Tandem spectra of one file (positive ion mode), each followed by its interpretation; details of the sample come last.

{"spectrum": 1, "precursorMz": 144.0657, "chargeState": "1+", "x": [55.019,57.034,58.030,60.045,61.029,69.034,70.066,71.050,72.045,80.050,81.034,84.045,84.081,84.960,85.029,85.066,86.024,96.045,97.029,98.061,98.097,99.045,99.064,102.056,103.055,105.070,109.029,114.056,115.054,117.070,121.966,126.055,127.039,127.059,130.078,144.066], "abundance": [5,6,5,4,5,25,13,11,4,7,13,15,3,4,44,4,9,11,20,44,21,26,4,6,8,9,7,4,4,25,5,26,16,4,9,100], "annotation": ["C3H3O+ loss of C3H7NO2","C3H5O+ loss of C3H5NO2","C2H4NO+ loss of C4H6O2","C2H6NO+ loss of C4H4O2","C2H5O2+ loss of C4H5NO","C4H5O+ loss of C2H5NO2","C4H8N+ loss of C2H2O3","C4H7O+ loss of C2H3NO2","C3H6NO+ loss of C3H4O2","C5H6N+ loss of CH2O2 + H2O","C5H5O+ loss of CH5NO2","C4H6NO+ loss of C2H4O2","","","C4H5O2+ loss of C2H5NO","C5H9O+ loss of CHNO2","C3H4NO2+ loss of C3H6O","C5H6NO+ loss of CH4O2","C5H5O2+ loss of CH5NO","C5H8NO+ loss of CH2O2","","C5H7O2+ loss of CH3NO","","C4H8NO2+ loss of C2H2O","","","C6H5O2+ loss of H2O + NH3","C5H8NO2+ loss of CH2O","","","","C6H8NO2+ loss of H2O","C6H7O3+ loss of NH3","","","precursor"]}
Annotation: The ion is C6H10NO3+. It comes off at 423 s.

{"spectrum": 2, "precursorMz": 171.1494, "chargeState": "1+", "x": [55.055,67.055,69.070,70.066,71.050,72.045,79.055,81.034,81.071,83.050,83.086,84.045,84.082,85.029,89.072,90.075,93.071,98.061,107.086,109.101,111.045,111.081,112.076,125.096,126.055,126.092,126.128,130.087,139.039,144.066,148.977,153.064,153.091,154.086,154.123,171.149], "abundance": [8,6,3,5,5,87,4,3,5,5,24,4,4,4,88,4,5,10,8,4,9,4,5,5,36,21,5,4,4,5,7,4,7,5,7,100], "annotation": ["C4H7+","C5H7+","","C4H8N+","C4H7O+","C3H6NO+ loss of C6H13N","C6H7+ loss of C3H12N2O","","C6H9+ loss of C3H10N2O","C5H7O+ loss of C4H12N2","C6H11+ loss of C3H8N2O","C4H6NO+ loss of C5H13N","C5H10N+ loss of C4H9NO","","C3H9N2O+ loss of C6H10","","C7H9+ loss of C2H10N2O","C5H8NO+ loss of C4H11N","C8H11+ loss of CH8N2O","C8H13+ loss of CH6N2O","","C7H11O+ loss of C2H8N2","C6H10NO+ loss of C3H9N","C8H13O+ loss of CH6N2","","C7H12NO+ loss of C2H7N","C8H16N+ loss of CH3NO","","","","","","","","C9H16NO+ loss of NH3","precursor"]}
Annotation: Ion C9H19N2O+, likely [M+H]+ of C9H18N2O; structure open. It comes off at 407 s.
Ranked candidates for C9H18N2O [M+H]+: 3-Cyclohexyl-1,1-dimethylurea, CN(C)C(=O)NC1CCCCC1 (19%) | not listed (81%)

{"spectrum": 3, "precursorMz": 172.0970, "chargeState": "1+", "x": [67.055,69.071,70.074,71.050,72.045,81.071,83.086,84.081,85.065,86.097,87.008,87.100,89.071,95.050,95.061,95.086,98.024,98.060,104.035,105.038,109.102,112.076,113.060,113.079,116.035,117.070,126.055,126.092,127.076,131.086,145.102,154.086,155.070,155.081,158.109,172.097], "abundance": [9,100,8,3,5,6,3,9,3,58,7,4,4,10,9,4,4,4,94,5,4,26,7,3,18,3,15,5,9,10,5,16,4,3,4,60], "annotation": ["C5H7+","C5H9+","","","C3H6NO+","C6H9+ loss of C2H5NO3","","C5H10N+ loss of C3H4O3","","C5H12N+ loss of C3H2O3","C3H3O3+ loss of C5H11N","","","C6H7O+ loss of C2H7NO2","","","C4H4NO2+ loss of C4H10O","C5H8NO+ loss of C3H6O2","C3H6NO3+ loss of C5H8","","","C6H10NO+ loss of C2H4O2","C6H9O2+ loss of C2H5NO","","C4H6NO3+ loss of C4H8","","C6H8NO2+ loss of C2H6O","C7H12NO+ loss of CH2O2","C7H11O2+ loss of CH3NO","","","C8H12NO2+ loss of H2O","C8H11O3+ loss of NH3","","","precursor"]}
Annotation: The ion is C8H14NO3+. May be an in-source fragment. It comes off at 427 s.

{"spectrum": 4, "precursorMz": 152.0708, "chargeState": "1+", "x": [67.055,69.071,71.050,73.066,79.055,81.071,82.066,83.050,86.061,91.055,93.071,95.050,95.086,96.081,97.066,106.065,107.050,107.061,107.086,108.045,109.065,109.102,110.061,111.045,111.081,124.076,125.060,125.071,134.060,135.044,135.055,135.081,135.092,135.117,136.076,152.071], "abundance": [11,8,16,7,35,44,7,9,19,9,51,22,9,10,12,10,17,8,46,14,10,9,9,16,18,18,10,14,24,44,10,19,15,20,15,100], "annotation": ["C5H7+ loss of C3H3NO2","C5H9+ loss of C3HNO2","C4H7O+ loss of C4H3NO","","C6H7+ loss of C2H3NO2","C6H9+ loss of C2HNO2","C5H8N+ loss of C3H2O2","C5H7O+ loss of C3H3NO","C4H8NO+ loss of C4H2O","C7H7+ loss of CH3NO2","C7H9+ loss of CHNO2","C6H7O+ loss of C2H3NO","","C6H10N+ loss of C2O2","C6H9O+ loss of C2HNO","C7H8N+ loss of CH2O2","C7H7O+ loss of CH3NO","","","C6H6NO+ loss of C2H4O","C7H9O+ loss of HNCO","","C6H8NO+ loss of C2H2O","C6H7O2+ loss of C2H3N","","C7H10NO+ loss of CO","C7H9O2+ loss of HCN","","C8H8NO+ loss of H2O","C8H7O2+ loss of NH3","","","","","","precursor"]}
Annotation: The ion is C8H10NO2+. It comes off at 407 s.

{"spectrum": 5, "precursorMz": 194.0814, "chargeState": "1+", "x": [69.034,69.071,79.055,80.050,83.050,87.045,89.060,91.055,93.071,98.061,105.070,107.050,107.086,108.045,110.061,122.061,124.040,135.045,135.080,135.117,136.076,137.096,145.029,147.092,148.076,149.071,149.097,149.107,150.055,152.071,166.087,176.071,177.055,177.103,178.123,194.081], "abundance": [23,16,16,21,19,56,32,17,18,26,19,25,17,48,20,18,19,41,19,13,34,16,17,16,24,43,15,15,35,14,71,19,33,33,15,100], "annotation": ["C4H5O+","C5H9+","C6H7+","C5H6N+","C5H7O+","C4H7O2+","C4H9O2+","C7H7+","C7H9+","C5H8NO+ loss of C5H4O2","C8H9+ loss of C2H3NO3","C7H7O+ loss of C3H5NO2","C8H11+ loss of C2HNO3","C6H6NO+ loss of C4H6O2","C6H8NO+ loss of C4H4O2","C7H8NO+ loss of C3H4O2","C6H6NO2+ loss of C4H6O","C8H7O2+ loss of C2H5NO","C9H11O+ loss of CHNO2","","C8H10NO+ loss of C2H2O2","","C9H5O2+ loss of CH7NO","","C9H10NO+ loss of CH2O2","","","","C8H8NO2+ loss of C2H4O","C8H10NO2+ loss of C2H2O","C9H12NO2+ loss of CO","C10H10NO2+ loss of H2O","C10H9O3+ loss of NH3","","","precursor"]}
Annotation: The ion is C10H12NO3+. It comes off at 433 s.

{"spectrum": 6, "precursorMz": 126.0552, "chargeState": "1+", "x": [53.039,67.019,67.055,69.034,70.066,71.050,80.050,81.034,81.070,84.960,85.029,97.029,98.061,99.045,108.045,109.029,109.048,109.077,126.055], "abundance": [2,1,1,3,1,1,5,6,2,1,2,2,1,2,39,5,5,1,100], "annotation": ["","","","C4H5O+ loss of C2H3NO","","","C5H6N+ loss of CH2O2","C5H5O+ loss of CH3NO","","","C4H5O2+ loss of C2H3N","C5H5O2+ loss of CH3N","","C5H7O2+ loss of HCN","C6H6NO+ loss of H2O","C6H5O2+ loss of NH3","","","precursor"]}
Annotation: The ion is C6H8NO2+. It comes off at 426 s.

{"spectrum": 7, "precursorMz": 353.1711, "chargeState": "1+", "x": [70.066,84.081,85.085,91.055,103.076,111.092,112.076,117.070,129.103,130.087,131.090,145.065,147.113,157.097,161.059,171.044,179.070,180.088,272.128,289.156,290.136,307.165,335.162,353.172], "abundance": [3,100,5,13,2,2,3,4,1,27,2,2,12,8,3,3,2,2,5,3,3,3,3,54], "annotation": ["","C5H10N+","","C7H7+","","","","C9H9+","","C6H12NO2+","","","C6H15N2O2+","C7H13N2O2+","","","","","","","","","","precursor"]}
Annotation: Ion C17H25N2O6+, likely [M+H]+ of C17H24N2O6; structure open. Class: Carboxylic acids and derivatives. It comes off at 421 s.

{"spectrum": 8, "precursorMz": 212.0919, "chargeState": "1+", "x": [67.055,69.034,70.066,71.050,79.055,80.050,81.070,84.081,87.045,88.076,91.055,93.070,94.066,95.050,98.061,99.045,108.045,111.044,123.044,125.060,136.076,138.091,140.047,148.076,151.039,152.071,153.055,164.071,166.087,167.070,167.090,169.076,183.066,194.082,195.085,212.093], "abundance": [7,4,19,8,7,18,7,7,39,8,8,8,7,16,15,15,26,7,12,14,33,7,4,8,17,22,9,8,100,8,11,25,8,46,7,27], "annotation": ["C5H7+","C4H5O+","C4H8N+","C4H7O+","C6H7+","C5H6N+","C6H9+","C5H10N+","C4H7O2+","C4H10NO+","C7H7+","C7H9+","C6H8N+","C6H7O+","C5H8NO+","C5H7O2+","C6H6NO+","C6H7O2+","C7H7O2+ loss of C3H7NO2","C7H9O2+ loss of C3H5NO2","C8H10NO+ loss of C2H4O3","C8H12NO+ loss of C2H2O3","","C9H10NO+ loss of CH2O2 + H2O","C8H7O3+ loss of C2H7NO","C8H10NO2+ loss of C2H4O2","C8H9O3+ loss of C2H5NO","C9H10NO2+ loss of CH4O2","C9H12NO2+ loss of CH2O2","C9H11O3+ loss of CH3NO","","","C9H11O4+ loss of CH3N","C10H12NO3+ loss of H2O","","precursor"]}
Annotation: Ion C10H14NO4+, likely [M+H]+ of C10H13NO4; structure open. It comes off at 421 s.
Ranked candidates for C10H13NO4 [M+H]+: 4-[2-formyl-5-(hydroxymethyl)pyrrol-1-yl]butanoic acid, O=Cc1ccc(CO)n1CCCC(=O)O (19%) | Makomotine D, COC(=O)C(C)n1c(C=O)ccc1CO (6%) | 2-[2-formyl-5-(hydroxymethyl)pyrrol-1-yl]butanoic acid, CCC(C(=O)O)n1c(C=O)ccc1CO (4%) | not listed (71%)

{"spectrum": 9, "precursorMz": 187.0603, "chargeState": "1+", "x": [53.039,55.055,67.055,69.034,70.038,70.066,71.050,72.045,72.082,80.050,81.034,82.037,83.013,83.086,85.029,86.032,88.022,93.070,97.029,99.045,100.076,109.029,113.024,114.092,118.065,127.039,128.043,128.071,142.087,142.123,144.081,145.050,146.060,160.076,170.082,187.061], "abundance": [3,2,4,59,4,2,9,4,4,4,95,6,13,5,93,6,16,2,14,21,4,22,7,4,4,47,4,7,5,2,2,5,12,9,8,100], "annotation": ["","","C5H7+","C4H5O+","","","C4H7O+","","","","C5H5O+","","C4H3O2+","","C4H5O2+","","","","C5H5O2+ loss of C3H6O3","C5H7O2+ loss of C3H4O3","","C6H5O2+ loss of C2H6O3","C5H5O3+ loss of C3H6O2","","","C6H7O3+ loss of C2H4O2","","","","","","C6H9O4+ loss of C2H2O","","","","precursor"]}
Annotation: The ion is C8H11O5+. It comes off at 417 s.
Ranked candidates: CC(=O)OC1C2OCC(O2)C(O)C1O as [M+H-H2O]+ (15%) | CC(=O)OC1C(O)C2COC(O2)C1O as [M+H-H2O]+ (12%) | CC(=O)OC1C2OCC(O2)C2OC21 as [M+H]+ (3%) | not listed (70%)

{"spectrum": 10, "precursorMz": 224.1283, "chargeState": "1+", "x": [58.066,79.055,81.034,83.050,85.029,91.055,93.071,95.050,95.086,99.045,105.071,107.050,109.065,117.070,119.050,119.086,121.065,123.081,123.117,145.065,147.044,149.096,161.060,165.055,165.091,175.039,178.086,179.071,189.055,193.050,206.082,207.065,207.114,207.138,208.097,224.128], "abundance": [9,17,11,9,25,100,37,10,9,13,8,14,12,26,26,8,28,9,17,48,18,8,8,34,10,32,10,19,15,8,9,50,9,9,8,86], "annotation": ["","C6H7+","C5H5O+","C5H7O+","C4H5O2+","C7H7+","C7H9+","C6H7O+","C7H11+","C5H7O2+","C8H9+","C7H7O+","C7H9O+","C9H9+","C8H7O+","C9H11+","C8H9O+","C8H11O+","C9H15+","C10H9O+ loss of C2H9NO2","C9H7O2+ loss of C3H11NO","C10H13O+ loss of C2H5NO2","C10H9O2+ loss of C2H9NO","C9H9O3+ loss of C3H9N","C10H13O2+ loss of C2H5NO","","","C10H11O3+ loss of C2H7N","","","","","","","","precursor"]}
Annotation: The ion is C12H18NO3+. It comes off at 432 s.

{"spectrum": 11, "precursorMz": 130.0865, "chargeState": "1+", "x": [56.050,57.071,67.055,70.066,72.045,74.097,83.050,84.045,84.081,85.066,85.085,86.061,88.076,91.055,94.066,95.050,103.055,112.076,113.060,116.063,130.087], "abundance": [2,4,4,3,1,5,3,3,100,3,11,1,1,6,1,4,8,3,3,2,44], "annotation": ["","","","","","C4H12N+ loss of C2O2","","","C5H10N+ loss of CH2O2","","","","","","","","","","","","precursor"]}
Annotation: The ion is C6H12NO2+. It comes off at 422 s.

{"spectrum": 12, "precursorMz": 321.1450, "chargeState": "1+", "x": [70.066,80.050,84.082,86.097,91.055,106.066,107.050,108.053,108.081,118.066,120.045,122.060,123.056,124.040,125.096,134.060,136.076,162.055,180.066,198.092,212.107,219.114,230.119,240.102,243.113,268.096,269.100,276.124,285.125,286.107,287.112,303.135,304.117,304.175,305.121,321.145], "abundance": [10,8,2,2,4,8,100,7,3,6,10,4,5,15,7,18,18,11,8,9,5,4,7,6,9,12,4,4,12,19,7,22,42,2,8,32], "annotation": ["C4H8N+","C5H6N+","","","","C7H8N+","C7H7O+","","","C8H8N+","C7H6NO+","","C6H7N2O+","C6H6NO2+","C8H13O+","C8H8NO+","C8H10NO+","C9H8NO2+","C9H10NO3+","C13H12NO+","","C12H15N2O2+","C14H16NO2+ loss of C2H5NO3","","C14H15N2O2+ loss of C2H6O3","","","C15H18NO4+ loss of CH3NO","C16H17N2O3+ loss of 2 H2O","","","C16H19N2O4+ loss of H2O","","","","precursor"]}
Annotation: The ion is C16H21N2O5+. It comes off at 409 s.

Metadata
Sample origin: Cyrtopodium glutiniferum
Acquired on: Q Exactive Plus
Preparation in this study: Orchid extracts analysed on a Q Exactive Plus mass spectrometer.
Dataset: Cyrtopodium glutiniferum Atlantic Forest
